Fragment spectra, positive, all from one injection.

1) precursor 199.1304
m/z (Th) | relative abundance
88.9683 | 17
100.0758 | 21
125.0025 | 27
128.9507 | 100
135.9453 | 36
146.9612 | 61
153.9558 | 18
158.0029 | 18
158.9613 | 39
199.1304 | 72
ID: Unassigned. Elutes at 1.4 min.

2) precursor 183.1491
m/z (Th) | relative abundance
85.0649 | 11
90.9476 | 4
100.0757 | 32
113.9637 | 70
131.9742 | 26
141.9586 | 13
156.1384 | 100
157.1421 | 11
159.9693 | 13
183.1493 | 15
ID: Likely formula C10H18N2O ([M+H]+, ion C10H19N2O+). (p = 0.92). Elutes at 1.5 min.
Fragment ions: 85.0649 C5H9O+; 100.0757 C5H10NO+; 156.1384 C9H18NO+; 183.1493 precursor

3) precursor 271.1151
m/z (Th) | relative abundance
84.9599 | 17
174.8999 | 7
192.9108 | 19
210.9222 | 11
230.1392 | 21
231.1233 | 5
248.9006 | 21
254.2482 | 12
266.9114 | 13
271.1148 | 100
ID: No annotation. Elutes at 1.6 min.

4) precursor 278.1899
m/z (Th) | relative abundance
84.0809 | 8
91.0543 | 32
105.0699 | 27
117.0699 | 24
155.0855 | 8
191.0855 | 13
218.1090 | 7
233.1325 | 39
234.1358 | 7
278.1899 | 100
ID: Ion formula C20H24N+; adduct and structure open. (p = 1.00). Elutes at 1.6 min.
Fragment ions: 84.0809 C5H10N+; 91.0543 C7H7+; 105.0699 C8H9+; 117.0699 C9H9+; 155.0855 C12H11+; 191.0855 C15H11+; 218.1090 C17H14+•; 233.1325 C18H17+; 278.1899 precursor

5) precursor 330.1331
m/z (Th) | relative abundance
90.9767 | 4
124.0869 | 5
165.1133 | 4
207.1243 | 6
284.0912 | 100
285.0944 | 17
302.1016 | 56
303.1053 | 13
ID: Likely formula C18H19NO5 ([M+H]+, ion C18H20NO5+). (p = 0.98). Elutes at 1.6 min.
Fragment ions: 284.0912 C16H14NO4+; 302.1016 C16H16NO5+

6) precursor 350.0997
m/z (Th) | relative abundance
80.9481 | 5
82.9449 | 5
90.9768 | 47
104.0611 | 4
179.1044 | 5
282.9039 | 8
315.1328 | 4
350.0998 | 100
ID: Not annotated. Elutes at 1.7 min.

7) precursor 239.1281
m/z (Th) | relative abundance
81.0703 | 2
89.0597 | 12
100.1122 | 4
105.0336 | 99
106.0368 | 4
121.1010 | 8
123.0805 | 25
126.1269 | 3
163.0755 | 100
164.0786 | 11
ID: Likely formula C13H18O4 ([M+H]+, ion C13H19O4+). (p = 0.95). Elutes at 1.7 min.
Fragment ions: 89.0597 C4H9O2+; 105.0336 C7H5O+; 121.1010 C9H13+; 123.0805 C8H11O+; 163.0755 C10H11O2+
Candidates for C13H18O4 [M+H]+, with the chance of each: 14% 2-[2-(2-methoxyethoxy)ethoxy]-1-phenylethanone, COCCOCCOCC(=O)c1ccccc1; 9% 1-(2-hydroxypropoxy)propan-2-yl benzoate, CC(O)COCC(C)OC(=O)c1ccccc1; 77% not listed

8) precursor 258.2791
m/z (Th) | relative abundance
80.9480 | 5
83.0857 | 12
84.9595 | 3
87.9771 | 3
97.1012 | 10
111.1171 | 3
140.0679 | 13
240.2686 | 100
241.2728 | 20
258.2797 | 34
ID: Likely formula C16H35NO ([M+H]+, ion C16H36NO+). (p = 0.94). Elutes at 1.7 min.
Fragment ions: 83.0857 C6H11+; 97.1012 C7H13+; 240.2686 C16H34N+; 258.2797 precursor
Candidates for C16H35NO [M+H]+, with the chance of each: 22% 1-aminohexadecan-2-ol, CCCCCCCCCCCCCCC(O)CN; 3% CCCCCCCCCCCCC(O)CCCN (in silico); 75% not listed

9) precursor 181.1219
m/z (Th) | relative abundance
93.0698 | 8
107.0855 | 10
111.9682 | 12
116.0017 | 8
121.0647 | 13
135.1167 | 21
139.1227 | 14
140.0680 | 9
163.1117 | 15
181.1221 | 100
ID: Ion formula C11H17O2+; adduct and structure open. (p = 1.00). Elutes at 1.7 min.
Fragment ions: 93.0698 C7H9+; 107.0855 C8H11+; 121.0647 C8H9O+; 135.1167 C10H15+; 163.1117 C11H15O+; 181.1221 precursor
Candidates for C11H16O2 [M+H]+, with the chance of each: 34% Dihydroactinidiolide, CC1(C)CCCC2(C)OC(=O)C=C12; 9% 5-(but-3-en-1-yl)-3-propylfuran-2(5H)-one, C=CCCC1C=C(CCC)C(=O)O1; 9% 7E,10-undecadien-4-olide, C=CCC=CCCC1CCC(=O)O1; 5% 7-oxatricyclo[4.3.3.01,6]dodecan-8-one, O=C1CC23CCCCC2(CCC3)O1; 43% not listed

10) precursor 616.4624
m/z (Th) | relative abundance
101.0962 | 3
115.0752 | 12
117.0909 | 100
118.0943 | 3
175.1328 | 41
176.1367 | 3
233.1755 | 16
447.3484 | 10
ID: [M+NH4]+ of C30H62O11: PPG (10), CC(O)COC(C)COC(C)COC(C)COC(C)COC(C)COC(C)COC(C)COC(C)COC(C)CO, or an isomer much like it. (p = 0.93). Elutes at 1.9 min.
Fragment ions: 115.0752 C6H11O2+; 117.0909 C6H13O2+; 175.1328 C9H19O3+; 233.1755 C12H25O4+
Candidates for C30H62O11 [M+NH4]+, with the chance of each: 24% PPG (10), CC(O)COC(C)COC(C)COC(C)COC(C)COC(C)COC(C)COC(C)COC(C)COC(C)CO; 10% CC(O)COC(C)COC(C)COC(C)COC(C)COCC(C)OCC(C)OCC(C)OCC(C)OCC(C)O; 66% not listed

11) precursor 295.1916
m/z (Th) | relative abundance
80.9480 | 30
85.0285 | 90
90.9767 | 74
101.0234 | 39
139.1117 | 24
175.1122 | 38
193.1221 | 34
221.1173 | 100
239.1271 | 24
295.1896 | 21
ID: Ion formula C17H27O4+; adduct and structure open. (p = 1.00). Elutes at 2.0 min.
Fragment ions: 85.0285 C4H5O2+; 101.0234 C4H5O3+; 139.1117 C9H15O+; 175.1122 C12H15O+; 193.1221 C12H17O2+; 221.1173 C13H17O3+; 239.1271 C13H19O4+; 295.1896 precursor

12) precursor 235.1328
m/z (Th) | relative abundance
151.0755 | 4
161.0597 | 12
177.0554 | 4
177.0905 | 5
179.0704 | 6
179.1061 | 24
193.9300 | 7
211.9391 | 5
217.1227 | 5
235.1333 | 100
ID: Ion formula C14H19O3+; adduct and structure open. (p = 0.99). Elutes at 2.0 min.
Fragment ions: 151.0755 C9H11O2+; 161.0597 C10H9O2+; 177.0554 C10H9O3+; 177.0905 C11H13O2+; 179.0704 C10H11O3+; 179.1061 C11H15O2+; 217.1227 C14H17O2+; 235.1333 precursor

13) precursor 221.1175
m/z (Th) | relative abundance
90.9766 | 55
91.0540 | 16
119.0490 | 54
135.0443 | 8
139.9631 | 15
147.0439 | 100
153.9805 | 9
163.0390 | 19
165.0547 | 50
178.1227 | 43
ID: Likely formula C13H16O3 ([M+H]+, ion C13H17O3+). (p = 0.94). Elutes at 2.1 min.
Fragment ions: 91.0540 C7H7+; 119.0490 C8H7O+; 135.0443 C8H7O2+; 147.0439 C9H7O2+; 163.0390 C9H7O3+; 165.0547 C9H9O3+
Candidates for C13H16O3 [M+H]+, with the chance of each: 11% butyl (E)-3-(4-hydroxyphenyl)prop-2-enoate, CCCCOC(=O)C=Cc1ccc(O)cc1; 5% butan-2-yl (E)-3-(4-hydroxyphenyl)prop-2-enoate, CCC(C)OC(=O)C=Cc1ccc(O)cc1; 4% 3-(4-butoxyphenyl)prop-2-enoic acid, CCCCOc1ccc(C=CC(=O)O)cc1; 80% not listed

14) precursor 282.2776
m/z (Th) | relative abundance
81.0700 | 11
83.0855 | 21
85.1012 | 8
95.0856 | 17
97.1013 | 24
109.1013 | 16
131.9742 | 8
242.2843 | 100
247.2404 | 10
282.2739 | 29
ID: Ion formula C18H36NO+; adduct and structure open. (p = 1.00). Elutes at 2.2 min.
Fragment ions: 81.0700 C6H9+; 83.0855 C6H11+; 85.1012 C6H13+; 95.0856 C7H11+; 97.1013 C7H13+; 109.1013 C8H13+; 247.2404 C18H31+

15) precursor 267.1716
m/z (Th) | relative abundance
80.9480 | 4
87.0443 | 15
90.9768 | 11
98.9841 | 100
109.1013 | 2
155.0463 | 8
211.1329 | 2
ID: Best structure, with high confidence: Tributyl phosphate, CCCCOP(=O)(OCCCC)OCCCC (C12H27O4P, [M+H]+). Class: Organic phosphoric acids and derivatives. (p = 0.93). Elutes at 2.2 min.
Fragment ions: 98.9841 H4O4P+; 155.0463 C4H12O4P+
Candidates for C12H27O4P [M+H]+, with the chance of each: 93% Tributyl phosphate, CCCCOP(=O)(OCCCC)OCCCC; 7% not listed

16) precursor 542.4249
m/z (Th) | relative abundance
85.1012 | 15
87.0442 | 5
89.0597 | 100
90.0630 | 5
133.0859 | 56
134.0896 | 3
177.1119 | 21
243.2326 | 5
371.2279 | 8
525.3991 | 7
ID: Level 3: related to the [M+NH4]+ ion of Polidocanol, CCCCCCCCCCCCOCCOCCOCCOCCOCCOCCOCCOCCOCCO, with -C3H6O (-58.0419 Da). So [M+NH4]+ of C27H56O9. The formula is firmer than the structure. Elutes at 2.3 min.
Fragment ions: 85.1012 C6H13+; 87.0442 C4H7O2+; 89.0597 C4H9O2+; 133.0859 C6H13O3+; 177.1119 C8H17O4+; 243.2326 C15H31O2+; 371.2279 C16H35O9+; 525.3991 C27H57O9+

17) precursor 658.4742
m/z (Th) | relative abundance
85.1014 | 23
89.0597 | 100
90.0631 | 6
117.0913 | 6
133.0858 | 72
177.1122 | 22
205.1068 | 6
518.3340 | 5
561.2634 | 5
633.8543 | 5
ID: Likely formula C32H64O12 ([M+NH4]+, ion C32H68NO12+). (p = 0.96). Elutes at 2.5 min.
Fragment ions: 85.1014 C6H13+; 89.0597 C4H9O2+; 117.0913 C6H13O2+; 133.0858 C6H13O3+; 177.1122 C8H17O4+; 205.1068 C9H17O5+
Candidates for C32H64O12 [M+NH4]+, with the chance of each: 6% CCCCCCCCCCCC(=O)OCCOCCOCCOCCOCCOCCOCCOCCOCCOCCO; 5% CCCCCCCCCCOCCOCCOCCOCCOCCOCCOCCOCCOCCOCCOC(C)=O; 4% CCCCCCCCCCCCOCCOCCOCCOCCOCCOCCOCCOCCOCCOCC(=O)O; 3% CCCCCCCCCCCOCCOCCOCCOCCOCCOCCOCCOCCOCCOCCC(=O)O (in silico); 82% not listed

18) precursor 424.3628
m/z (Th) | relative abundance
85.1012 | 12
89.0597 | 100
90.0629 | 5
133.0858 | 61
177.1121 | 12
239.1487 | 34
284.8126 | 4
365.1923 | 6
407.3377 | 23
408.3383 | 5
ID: [M+NH4]+ of C22H46O6: Laureth-5, CCCCCCCCCCCCOCCOCCOCCOCCOCCO, or an isomer much like it. Class: Organooxygen compounds. (p = 0.93). Elutes at 2.5 min.
Fragment ions: 85.1012 C6H13+; 239.1487 C10H23O6+; 407.3377 C22H47O6+
Candidates for C22H46O6 [M+NH4]+, with the chance of each: 47% Laureth-5, CCCCCCCCCCCCOCCOCCOCCOCCOCCO; 53% not listed

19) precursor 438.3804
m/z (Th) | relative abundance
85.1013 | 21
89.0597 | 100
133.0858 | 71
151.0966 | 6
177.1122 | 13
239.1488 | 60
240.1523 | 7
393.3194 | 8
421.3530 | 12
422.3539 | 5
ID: Likely formula C23H48O6 ([M+NH4]+, ion C23H52NO6+). (p = 0.99). Elutes at 2.5 min.
Fragment ions: 85.1013 C6H13+; 151.0966 C6H15O4+; 239.1488 C10H23O6+; 393.3194 C21H45O6+; 421.3530 C23H49O6+
Candidates for C23H48O6 [M+NH4]+, with the chance of each: 30% 2-[2-[2-[2-(2-tridecoxyethoxy)ethoxy]ethoxy]ethoxy]ethanol, CCCCCCCCCCCCCOCCOCCOCCOCCOCCO; 70% not listed

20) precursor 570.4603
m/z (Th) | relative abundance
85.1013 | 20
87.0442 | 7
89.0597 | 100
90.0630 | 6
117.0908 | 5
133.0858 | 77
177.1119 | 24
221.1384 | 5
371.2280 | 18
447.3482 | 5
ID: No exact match. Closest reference: Polidocanol, CCCCCCCCCCCCOCCOCCOCCOCCOCCOCCOCCOCCOCCO ([M+NH4]+ 600.4681), shifted by -30.0106 (-CH2O). So [M+NH4]+ of C29H60O9. The link is tentative. Elutes at 2.5 min.
Fragment ions: 85.1013 C6H13+; 87.0442 C4H7O2+; 89.0597 C4H9O2+; 117.0908 C6H13O2+; 133.0858 C6H13O3+; 177.1119 C8H17O4+; 221.1384 C10H21O5+; 371.2280 C16H35O9+

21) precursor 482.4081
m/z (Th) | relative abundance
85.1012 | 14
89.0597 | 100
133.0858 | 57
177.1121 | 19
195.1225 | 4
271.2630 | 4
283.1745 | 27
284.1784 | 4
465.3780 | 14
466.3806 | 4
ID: Likely formula C25H52O7 ([M+NH4]+, ion C25H56NO7+). (p = 0.96). Elutes at 2.6 min.
Fragment ions: 85.1012 C6H13+; 283.1745 C12H27O7+; 465.3780 C25H53O7+
Candidates for C25H52O7 [M+NH4]+, with the chance of each: 50% CCCCCCCCCCCCCOCCOCCOCCOCCOCCOCCO; 50% not listed

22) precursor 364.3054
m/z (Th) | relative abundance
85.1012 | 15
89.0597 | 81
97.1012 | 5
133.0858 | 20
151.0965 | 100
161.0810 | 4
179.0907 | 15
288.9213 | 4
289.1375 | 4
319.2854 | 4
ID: Likely formula C19H38O5 ([M+NH4]+, ion C19H42NO5+). (p = 0.96). Elutes at 2.7 min.
Fragment ions: 85.1012 C6H13+; 97.1012 C7H13+; 151.0965 C6H15O4+; 161.0810 C7H13O4+; 179.0907 C7H15O5+
Candidates for C19H38O5 [M+NH4]+, with the chance of each: 30% 2-[2-(2-dodecoxyethoxy)ethoxy]ethyl formate, CCCCCCCCCCCCOCCOCCOCCOC=O; 70% not listed

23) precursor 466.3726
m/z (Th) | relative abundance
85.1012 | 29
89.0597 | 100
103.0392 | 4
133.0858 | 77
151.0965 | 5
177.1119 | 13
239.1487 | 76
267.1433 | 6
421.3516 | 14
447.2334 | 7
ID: Likely formula C24H48O7 ([M+NH4]+, ion C24H52NO7+). Class: Carboxylic acids and derivatives. (p = 0.95). Elutes at 2.7 min.
Fragment ions: 85.1012 C6H13+; 151.0965 C6H15O4+; 239.1487 C10H23O6+; 267.1433 C11H23O7+; 421.3516 C23H49O6+

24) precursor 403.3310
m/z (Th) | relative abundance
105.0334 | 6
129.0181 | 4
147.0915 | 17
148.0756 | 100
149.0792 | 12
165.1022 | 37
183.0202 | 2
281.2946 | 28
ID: Likely formula C25H42N2O2 ([M+H]+, ion C25H43N2O2+). Class: Benzene and substituted derivatives. (p = 0.99). Elutes at 2.7 min.
Fragment ions: 105.0334 C7H5O+; 147.0915 C9H11N2+; 148.0756 C9H10NO+; 165.1022 C9H13N2O+; 281.2946 C18H37N2+

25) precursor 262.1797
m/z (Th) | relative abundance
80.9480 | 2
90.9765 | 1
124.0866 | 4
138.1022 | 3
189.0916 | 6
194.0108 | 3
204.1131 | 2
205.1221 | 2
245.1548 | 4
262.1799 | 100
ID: Ion formula C16H24NO2+; adduct and structure open. (p = 0.99). Elutes at 2.8 min.
Fragment ions: 189.0916 C12H13O2+; 204.1131 C13H16O2+•; 205.1221 C13H17O2+; 245.1548 C16H21O2+; 262.1799 precursor

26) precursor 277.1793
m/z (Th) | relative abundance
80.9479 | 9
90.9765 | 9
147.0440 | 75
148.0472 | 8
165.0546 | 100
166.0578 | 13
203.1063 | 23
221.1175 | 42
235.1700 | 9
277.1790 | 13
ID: Ion formula C17H25O3+; adduct and structure open. (p = 1.00). Elutes at 5.1 min.
Fragment ions: 147.0440 C9H7O2+; 165.0546 C9H9O3+; 203.1063 C13H15O2+; 221.1175 C13H17O3+; 235.1700 C15H23O2+; 277.1790 precursor

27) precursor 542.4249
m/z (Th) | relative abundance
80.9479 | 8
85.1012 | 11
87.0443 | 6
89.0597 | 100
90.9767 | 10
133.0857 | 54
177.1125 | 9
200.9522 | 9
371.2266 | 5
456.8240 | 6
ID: Likely formula C27H56O9 ([M+NH4]+, ion C27H60NO9+). (p = 0.96). Elutes at 5.3 min.
Fragment ions: 85.1012 C6H13+; 87.0443 C4H7O2+; 89.0597 C4H9O2+; 133.0857 C6H13O3+; 177.1125 C8H17O4+; 371.2266 C16H35O9+
Candidates for C27H56O9 [M+NH4]+, with the chance of each: 18% CCCCCCCCCCCOCCOCCOCCOCCOCCOCCOCCOCCO; 10% CCCCCCCCCC(C)OCCOCCOCCOCCOCCOCCOCCOCCO (in silico); 4% CCCCCCCCC(CC)OCCOCCOCCOCCOCCOCCOCCOCCO (in silico); 68% not listed

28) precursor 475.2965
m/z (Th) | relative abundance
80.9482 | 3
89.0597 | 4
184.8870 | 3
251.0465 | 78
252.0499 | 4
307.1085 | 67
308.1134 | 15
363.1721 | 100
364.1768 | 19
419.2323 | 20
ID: Likely formula C28H43O4P ([M+H]+, ion C28H44O4P+). Class: Organic phosphoric acids and derivatives. (p = 0.90). Elutes at 5.4 min.
Fragment ions: 251.0465 C12H12O4P+; 307.1085 C16H20O4P+; 363.1721 C20H28O4P+; 419.2323 C24H36O4P+
Candidates for C28H43O4P [M+H]+, with the chance of each: 30% bis(2,4-ditert-butylphenyl) hydrogen phosphate, CC(C)(C)c1ccc(OP(=O)(O)Oc2ccc(C(C)(C)C)cc2C(C)(C)C)c(C(C)(C)C)c1; 7% bis(2,6-ditert-butylphenyl) hydrogen phosphate, CC(C)(C)c1cccc(C(C)(C)C)c1OP(=O)(O)Oc1c(C(C)(C)C)cccc1C(C)(C)C; 4% CC(C)(C)CC(C)(C)c1ccc(OP(=O)(O)Oc2ccc(C(C)(C)CC(C)(C)C)cc2)cc1; 3% bis(3,5-ditert-butylphenyl) hydrogen phosphate, CC(C)(C)c1cc(OP(=O)(O)Oc2cc(C(C)(C)C)cc(C(C)(C)C)c2)cc(C(C)(C)C)c1; 56% not listed

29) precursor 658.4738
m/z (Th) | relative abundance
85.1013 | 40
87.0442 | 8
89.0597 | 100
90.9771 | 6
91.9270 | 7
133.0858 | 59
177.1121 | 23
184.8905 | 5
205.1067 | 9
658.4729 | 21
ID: Likely formula C32H64O12 ([M+NH4]+, ion C32H68NO12+). (p = 0.96). Elutes at 5.5 min.
Fragment ions: 85.1013 C6H13+; 87.0442 C4H7O2+; 89.0597 C4H9O2+; 133.0858 C6H13O3+; 177.1121 C8H17O4+; 205.1067 C9H17O5+; 658.4729 precursor
Candidates for C32H64O12 [M+NH4]+, with the chance of each: 6% CCCCCCCCCCCC(=O)OCCOCCOCCOCCOCCOCCOCCOCCOCCOCCO; 5% CCCCCCCCCCOCCOCCOCCOCCOCCOCCOCCOCCOCCOCCOC(C)=O; 4% CCCCCCCCCCCCOCCOCCOCCOCCOCCOCCOCCOCCOCCOCC(=O)O; 3% CCCCCCCCCCCOCCOCCOCCOCCOCCOCCOCCOCCOCCOCCC(=O)O (in silico); 82% not listed

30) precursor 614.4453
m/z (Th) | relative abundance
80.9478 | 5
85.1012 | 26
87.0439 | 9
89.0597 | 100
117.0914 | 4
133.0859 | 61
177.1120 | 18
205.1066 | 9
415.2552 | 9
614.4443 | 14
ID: Likely formula C30H60O11 ([M+NH4]+, ion C30H64NO11+). (p = 0.94). Elutes at 5.5 min.
Fragment ions: 85.1012 C6H13+; 87.0439 C4H7O2+; 89.0597 C4H9O2+; 133.0859 C6H13O3+; 177.1120 C8H17O4+; 205.1066 C9H17O5+; 415.2552 C18H39O10+; 614.4443 precursor
Candidates for C30H60O11 [M+NH4]+, with the chance of each: 11% CCCCCCCCCCCOCCOCCOCCOCCOCCOCCOCCOCCOCCC(=O)O (in silico); 6% CCCCCCCCCCCC(=O)OCCOCCOCCOCCOCCOCCOCCOCCOCCO; 6% CCCCCCCCCCCOCCOCCOCCOCCOCCOCCOCCOCCOCC(=O)OC (in silico); 77% not listed

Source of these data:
MS platform: Q Exactive
Sample metadata: run type: blank
Data set: ONR MouseStudy
